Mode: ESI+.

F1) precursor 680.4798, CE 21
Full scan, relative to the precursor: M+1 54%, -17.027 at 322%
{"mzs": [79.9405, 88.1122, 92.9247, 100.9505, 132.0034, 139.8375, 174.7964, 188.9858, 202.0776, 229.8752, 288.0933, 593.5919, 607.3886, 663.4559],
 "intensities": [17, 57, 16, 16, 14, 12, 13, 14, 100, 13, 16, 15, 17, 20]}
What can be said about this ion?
Ion formula C42H67NO4P+; adduct and structure open. This ion alone may not settle the call. Elutes at 10.1 min.

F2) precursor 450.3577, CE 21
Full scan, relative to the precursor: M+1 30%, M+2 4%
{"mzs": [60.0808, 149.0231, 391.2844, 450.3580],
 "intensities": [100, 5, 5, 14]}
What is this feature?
Ion formula C27H48NO4+; adduct and structure open. Elutes at 10.1 min.
Peak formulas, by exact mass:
  60.0808 C3H10N+
  149.0231 C8H5O3+
  391.2844 C24H39O4+ (C3H9N lost)
  450.3580 precursor

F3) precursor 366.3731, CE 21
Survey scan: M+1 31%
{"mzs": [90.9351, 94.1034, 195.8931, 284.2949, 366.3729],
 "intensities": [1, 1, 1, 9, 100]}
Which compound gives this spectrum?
Ion formula C24H48NO+; adduct and structure open. Elutes at 10.3 min.
Structure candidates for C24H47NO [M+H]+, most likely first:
  N-cyclohexyloctadecanamide, CCCCCCCCCCCCCCCCCC(=O)NC1CCCCC1: 0.11
  N-(3-ethylcyclobutyl)octadecanamide, CCCCCCCCCCCCCCCCCC(=O)NC1CC(CC)C1: 0.03
  none of these: 0.86
Peak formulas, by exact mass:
  284.2949 C18H38NO+ (C6H10 lost)
  366.3729 precursor

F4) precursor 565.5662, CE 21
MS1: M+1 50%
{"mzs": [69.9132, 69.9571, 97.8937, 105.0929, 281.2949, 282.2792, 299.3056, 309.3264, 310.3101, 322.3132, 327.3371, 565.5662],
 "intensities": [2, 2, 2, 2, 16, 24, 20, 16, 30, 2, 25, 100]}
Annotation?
Ion formula C36H73N2O2+; adduct and structure open. Elutes at 10.0 min.
Peak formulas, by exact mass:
  281.2949 C18H37N2+
  282.2792 C18H36NO+
  299.3056 C18H39N2O+
  309.3264 C20H41N2+
  310.3101 C20H40NO+
  327.3371 C20H43N2O+
  565.5662 precursor

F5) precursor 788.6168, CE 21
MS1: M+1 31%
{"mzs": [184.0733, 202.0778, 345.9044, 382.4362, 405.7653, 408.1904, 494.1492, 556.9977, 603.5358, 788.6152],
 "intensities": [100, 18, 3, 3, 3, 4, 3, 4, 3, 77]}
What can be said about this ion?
[M+H]+ of PC 36:1, C44H86NO8P (rule-based lipid annotation). Elutes at 10.1 min.
Peak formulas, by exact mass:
  184.0733 C5H15NO4P+
  788.6152 precursor

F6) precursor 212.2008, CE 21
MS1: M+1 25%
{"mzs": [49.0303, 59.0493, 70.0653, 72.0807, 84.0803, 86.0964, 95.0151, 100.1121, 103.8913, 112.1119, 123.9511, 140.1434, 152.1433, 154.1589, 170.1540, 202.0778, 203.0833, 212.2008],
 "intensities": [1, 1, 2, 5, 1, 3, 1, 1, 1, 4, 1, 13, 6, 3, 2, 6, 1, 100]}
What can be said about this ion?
Ion formula C13H26NO+; adduct and structure open. Elutes at 10.1 min.
Peak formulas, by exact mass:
  59.0493 C3H7O+
  70.0653 C4H8N+
  72.0807 C4H10N+
  84.0803 C5H10N+
  86.0964 C5H12N+
  100.1121 C6H14N+
  112.1119 C7H14N+
  140.1434 C9H18N+ (C4H8O lost)
  152.1433 C10H18N+ (C3H8O lost)
  154.1589 C10H20N+ (C3H6O lost)
  170.1540 C10H20NO+ (C3H6 lost)
  212.2008 precursor

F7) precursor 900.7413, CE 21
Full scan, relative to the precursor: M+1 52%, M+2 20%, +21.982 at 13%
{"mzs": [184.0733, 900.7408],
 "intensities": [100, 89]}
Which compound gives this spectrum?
Ion formula C52H103NO8P+; adduct and structure open. Class: Glycerophospholipids. Elutes at 10.3 min.
Peak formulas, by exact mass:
  184.0733 C5H15NO4P+
  900.7408 precursor

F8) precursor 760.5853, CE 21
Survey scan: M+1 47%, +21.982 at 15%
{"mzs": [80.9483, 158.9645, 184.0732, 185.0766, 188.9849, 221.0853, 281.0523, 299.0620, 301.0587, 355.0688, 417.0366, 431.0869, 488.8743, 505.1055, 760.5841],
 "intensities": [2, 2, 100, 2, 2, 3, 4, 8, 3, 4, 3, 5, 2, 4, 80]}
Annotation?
[M+H]+ of PC 34:1, C42H82NO8P (rule-based lipid annotation). Elutes at 10.2 min.
Peak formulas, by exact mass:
  184.0732 C5H15NO4P+
  760.5841 precursor

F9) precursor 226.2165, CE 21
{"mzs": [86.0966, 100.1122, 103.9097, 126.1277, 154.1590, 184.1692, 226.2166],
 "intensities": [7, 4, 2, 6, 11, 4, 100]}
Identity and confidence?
Ion formula C14H28NO+; adduct and structure open. Elutes at 10.1 min.
Peak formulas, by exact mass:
  86.0966 C5H12N+
  100.1122 C6H14N+
  126.1277 C8H16N+
  154.1590 C10H20N+ (C4H8O lost)
  184.1692 C11H22NO+ (C3H6 lost)
  226.2166 precursor

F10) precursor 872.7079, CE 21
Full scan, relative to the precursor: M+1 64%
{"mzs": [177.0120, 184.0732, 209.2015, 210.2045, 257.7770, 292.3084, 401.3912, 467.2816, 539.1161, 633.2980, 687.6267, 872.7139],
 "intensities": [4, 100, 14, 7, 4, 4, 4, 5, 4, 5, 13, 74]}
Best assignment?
[M+H]+ of PC 42:1, C50H98NO8P (rule-based lipid annotation). Elutes at 10.2 min.
Peak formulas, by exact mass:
  184.0732 C5H15NO4P+
  687.6267 C45H83O4+
  872.7139 precursor

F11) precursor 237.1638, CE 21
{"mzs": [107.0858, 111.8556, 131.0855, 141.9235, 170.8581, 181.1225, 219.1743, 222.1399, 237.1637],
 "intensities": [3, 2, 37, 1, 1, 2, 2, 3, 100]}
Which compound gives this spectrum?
Ion formula C18H21+; adduct and structure open. Elutes at 10.2 min.
Peak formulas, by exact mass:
  107.0858 C8H11+
  131.0855 C10H11+
  237.1637 precursor

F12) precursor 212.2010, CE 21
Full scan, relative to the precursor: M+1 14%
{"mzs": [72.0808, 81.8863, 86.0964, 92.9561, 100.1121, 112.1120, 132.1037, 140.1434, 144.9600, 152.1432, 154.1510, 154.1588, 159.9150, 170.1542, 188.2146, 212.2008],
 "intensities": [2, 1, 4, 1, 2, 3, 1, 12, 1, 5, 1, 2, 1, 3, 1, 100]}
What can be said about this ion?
Ion formula C13H26NO+; adduct and structure open. Elutes at 10.2 min.
Peak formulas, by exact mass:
  72.0808 C4H10N+
  86.0964 C5H12N+
  100.1121 C6H14N+
  112.1120 C7H14N+
  140.1434 C9H18N+ (C4H8O lost)
  152.1432 C10H18N+ (C3H8O lost)
  154.1588 C10H20N+ (C3H6O lost)
  170.1542 C10H20NO+ (C3H6 lost)
  212.2008 precursor

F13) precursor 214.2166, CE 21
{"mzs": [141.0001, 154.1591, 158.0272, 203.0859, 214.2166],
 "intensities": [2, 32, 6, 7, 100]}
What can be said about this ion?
Likely formula C13H27NO ([M+H]+, ion C13H28NO+). Elutes at 10.4 min.
Peak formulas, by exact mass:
  154.1591 C10H20N+ (C3H8O lost)
  214.2166 precursor

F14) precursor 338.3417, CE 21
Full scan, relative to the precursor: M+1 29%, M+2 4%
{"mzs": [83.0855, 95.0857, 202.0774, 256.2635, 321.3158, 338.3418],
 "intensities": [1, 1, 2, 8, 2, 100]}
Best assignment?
Ion formula C22H44NO+; adduct and structure open. Elutes at 10.1 min.
Structure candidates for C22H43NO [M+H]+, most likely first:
  N-cyclohexylhexadecanamide, CCCCCCCCCCCCCCCC(=O)NC1CCCCC1: 0.26
  none of these: 0.74
Peak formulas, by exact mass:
  83.0855 C6H11+
  95.0857 C7H11+
  256.2635 C16H34NO+ (C6H10 lost)
  321.3158 C22H41O+ (NH3 lost)
  338.3418 precursor

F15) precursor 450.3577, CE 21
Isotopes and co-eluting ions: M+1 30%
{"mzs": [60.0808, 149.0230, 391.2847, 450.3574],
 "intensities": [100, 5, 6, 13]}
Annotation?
Ion formula C27H48NO4+; adduct and structure open. Elutes at 10.3 min.
Peak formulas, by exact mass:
  60.0808 C3H10N+
  149.0230 C8H5O3+
  391.2847 C24H39O4+ (C3H9N lost)
  450.3574 precursor

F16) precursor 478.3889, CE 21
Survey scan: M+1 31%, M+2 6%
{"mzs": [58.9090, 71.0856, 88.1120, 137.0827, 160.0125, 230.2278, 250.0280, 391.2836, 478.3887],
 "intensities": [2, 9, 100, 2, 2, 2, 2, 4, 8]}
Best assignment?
Best ion formula, uncertain: C29H52NO4+. Elutes at 10.2 min.
Peak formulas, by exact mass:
  71.0856 C5H11+
  88.1120 C5H14N+
  391.2836 C24H39O4+ (C5H13N lost)
  478.3887 precursor

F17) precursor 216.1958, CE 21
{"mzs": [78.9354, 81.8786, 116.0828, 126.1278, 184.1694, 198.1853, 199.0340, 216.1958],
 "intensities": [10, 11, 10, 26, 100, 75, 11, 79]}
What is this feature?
Likely formula C12H25NO2 ([M+H]+, ion C12H26NO2+). Elutes at 10.3 min.
Peak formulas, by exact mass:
  126.1278 C8H16N+ (C4H10O2 lost)
  184.1694 C11H22NO+ (CH4O lost)
  198.1853 C12H24NO+ (H2O lost)
  216.1958 precursor

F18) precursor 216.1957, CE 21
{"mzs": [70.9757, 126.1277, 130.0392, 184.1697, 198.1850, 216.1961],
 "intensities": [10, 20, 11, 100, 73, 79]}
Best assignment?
Likely formula C12H25NO2 ([M+H]+, ion C12H26NO2+). Elutes at 10.1 min.
Peak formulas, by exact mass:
  126.1277 C8H16N+ (C4H10O2 lost)
  184.1697 C11H22NO+ (CH4O lost)
  198.1850 C12H24NO+ (H2O lost)
  216.1961 precursor

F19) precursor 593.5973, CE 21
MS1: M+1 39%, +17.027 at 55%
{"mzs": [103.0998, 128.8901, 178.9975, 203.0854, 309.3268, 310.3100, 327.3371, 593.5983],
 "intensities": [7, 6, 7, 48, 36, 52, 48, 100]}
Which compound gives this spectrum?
Ion formula C38H77N2O2+; adduct and structure open. Class: Fatty Acyls. Elutes at 10.1 min.
Peak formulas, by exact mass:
  309.3268 C20H41N2+
  310.3100 C20H40NO+
  327.3371 C20H43N2O+
  593.5983 precursor

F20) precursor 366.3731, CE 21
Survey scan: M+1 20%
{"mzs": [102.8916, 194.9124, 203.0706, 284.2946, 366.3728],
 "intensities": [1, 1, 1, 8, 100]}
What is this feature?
Ion formula C24H48NO+; adduct and structure open. Elutes at 10.1 min.
Peak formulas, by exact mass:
  284.2946 C18H38NO+ (C6H10 lost)
  366.3728 precursor

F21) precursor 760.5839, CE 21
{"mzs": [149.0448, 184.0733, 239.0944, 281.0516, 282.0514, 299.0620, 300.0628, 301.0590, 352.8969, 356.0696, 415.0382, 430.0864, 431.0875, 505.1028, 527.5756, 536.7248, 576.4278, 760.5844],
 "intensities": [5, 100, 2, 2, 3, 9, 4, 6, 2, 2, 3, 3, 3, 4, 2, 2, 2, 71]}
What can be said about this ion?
Likely formula C42H82NO8P ([M+H]+, ion C42H83NO8P+). Class: Glycerophospholipids. Elutes at 10.3 min.
Peak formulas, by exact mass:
  149.0448 C5H9O5+
  184.0733 C5H15NO4P+
  760.5844 precursor

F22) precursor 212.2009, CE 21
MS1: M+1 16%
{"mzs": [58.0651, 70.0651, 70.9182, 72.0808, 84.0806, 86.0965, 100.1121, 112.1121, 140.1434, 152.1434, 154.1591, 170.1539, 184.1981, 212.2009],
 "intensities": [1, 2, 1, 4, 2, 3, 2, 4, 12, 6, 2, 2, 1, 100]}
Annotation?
Ion formula C13H26NO+; adduct and structure open. Elutes at 10.4 min.
Peak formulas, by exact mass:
  58.0651 C3H8N+
  70.0651 C4H8N+
  72.0808 C4H10N+
  84.0806 C5H10N+
  86.0965 C5H12N+
  100.1121 C6H14N+
  112.1121 C7H14N+
  140.1434 C9H18N+ (C4H8O lost)
  152.1434 C10H18N+ (C3H8O lost)
  154.1591 C10H20N+ (C3H6O lost)
  170.1539 C10H20NO+ (C3H6 lost)
  212.2009 precursor

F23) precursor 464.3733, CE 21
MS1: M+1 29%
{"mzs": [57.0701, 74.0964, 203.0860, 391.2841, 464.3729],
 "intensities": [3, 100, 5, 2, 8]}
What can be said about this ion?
Best ion formula, uncertain: C28H50NO4+. Elutes at 10.3 min.
Peak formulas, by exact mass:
  74.0964 C4H12N+
  464.3729 precursor

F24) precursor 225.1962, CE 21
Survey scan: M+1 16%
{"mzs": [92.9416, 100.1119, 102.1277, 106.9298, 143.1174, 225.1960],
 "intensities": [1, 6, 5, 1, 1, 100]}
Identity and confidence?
Dicyclohexylurea, O=C(NC1CCCCC1)NC1CCCCC1; C13H24N2O, [M+H]+. No standard was run. Class: Organic carbonic acids and derivatives. Elutes at 10.3 min.
Structure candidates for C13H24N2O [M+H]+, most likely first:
  Dicyclohexylurea, O=C(NC1CCCCC1)NC1CCCCC1: 0.91
  none of these: 0.09
Peak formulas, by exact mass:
  100.1119 C6H14N+ from *NC1CCCCC1
  102.1277 C6H16N+
  143.1174 C7H15N2O+ from *NC(=O)NC1CCCCC1
  225.1960 precursor

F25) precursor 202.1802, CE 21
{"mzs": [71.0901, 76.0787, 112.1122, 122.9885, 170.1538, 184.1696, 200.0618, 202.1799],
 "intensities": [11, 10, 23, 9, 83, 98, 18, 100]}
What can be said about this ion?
Likely formula C11H23NO2 ([M+H]+, ion C11H24NO2+). Elutes at 10.1 min.
Structure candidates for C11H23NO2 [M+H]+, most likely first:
  11-aminoundecanoicacid, NCCCCCCCCCCC(=O)O: 0.11
  none of these: 0.89
Peak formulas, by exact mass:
  112.1122 C7H14N+ (C4H10O2 lost)
  170.1538 C10H20NO+ (CH4O lost)
  184.1696 C11H22NO+ (H2O lost)
  202.1799 precursor

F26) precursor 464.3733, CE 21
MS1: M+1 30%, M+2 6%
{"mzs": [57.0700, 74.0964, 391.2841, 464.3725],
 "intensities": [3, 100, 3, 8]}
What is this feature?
Best ion formula, uncertain: C28H50NO4+. Elutes at 10.1 min.
Peak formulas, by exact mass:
  74.0964 C4H12N+
  464.3725 precursor

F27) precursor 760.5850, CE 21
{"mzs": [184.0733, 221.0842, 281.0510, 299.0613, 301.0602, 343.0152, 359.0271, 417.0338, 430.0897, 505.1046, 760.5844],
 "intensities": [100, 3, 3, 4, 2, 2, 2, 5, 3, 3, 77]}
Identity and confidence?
Likely formula C42H82NO8P ([M+H]+, ion C42H83NO8P+). Class: Glycerophospholipids. Elutes at 10.0 min.
Peak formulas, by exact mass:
  184.0733 C5H15NO4P+
  760.5844 precursor

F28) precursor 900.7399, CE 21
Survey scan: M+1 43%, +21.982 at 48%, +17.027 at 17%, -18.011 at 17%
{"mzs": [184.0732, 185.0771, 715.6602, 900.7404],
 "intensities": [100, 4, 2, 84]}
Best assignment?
phosphatidylcholine; PC 44:1; C52H102NO8P; [M+H]+. Elutes at 10.0 min.
Peak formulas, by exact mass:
  184.0732 C5H15NO4P+
  900.7404 precursor

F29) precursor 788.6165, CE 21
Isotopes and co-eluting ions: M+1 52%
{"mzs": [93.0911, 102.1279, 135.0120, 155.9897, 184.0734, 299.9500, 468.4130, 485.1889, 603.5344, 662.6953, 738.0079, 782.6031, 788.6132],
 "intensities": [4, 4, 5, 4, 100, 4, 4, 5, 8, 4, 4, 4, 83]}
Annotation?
[M+H]+ of PC 36:1, C44H86NO8P (rule-based lipid annotation). Elutes at 10.3 min.
Peak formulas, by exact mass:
  102.1279 C6H16N+
  184.0734 C5H15NO4P+
  603.5344 C39H71O4+
  788.6132 precursor

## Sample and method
Organism or sample type: Homo sapiens; human cytomegalovirus
Acquired on: Thermo Orbitrap Exploris 240
Preparation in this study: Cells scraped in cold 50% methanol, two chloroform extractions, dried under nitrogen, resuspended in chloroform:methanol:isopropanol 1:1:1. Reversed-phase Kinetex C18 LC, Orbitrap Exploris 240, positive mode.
Sample: strain: primary human foreskin fibroblasts (HFF); material: cultured primary fibroblast cells; time: 72 hours post infection; method: positive mode, reversed phase C18; treatment: HCMV infection with vehicle (water)
Dataset: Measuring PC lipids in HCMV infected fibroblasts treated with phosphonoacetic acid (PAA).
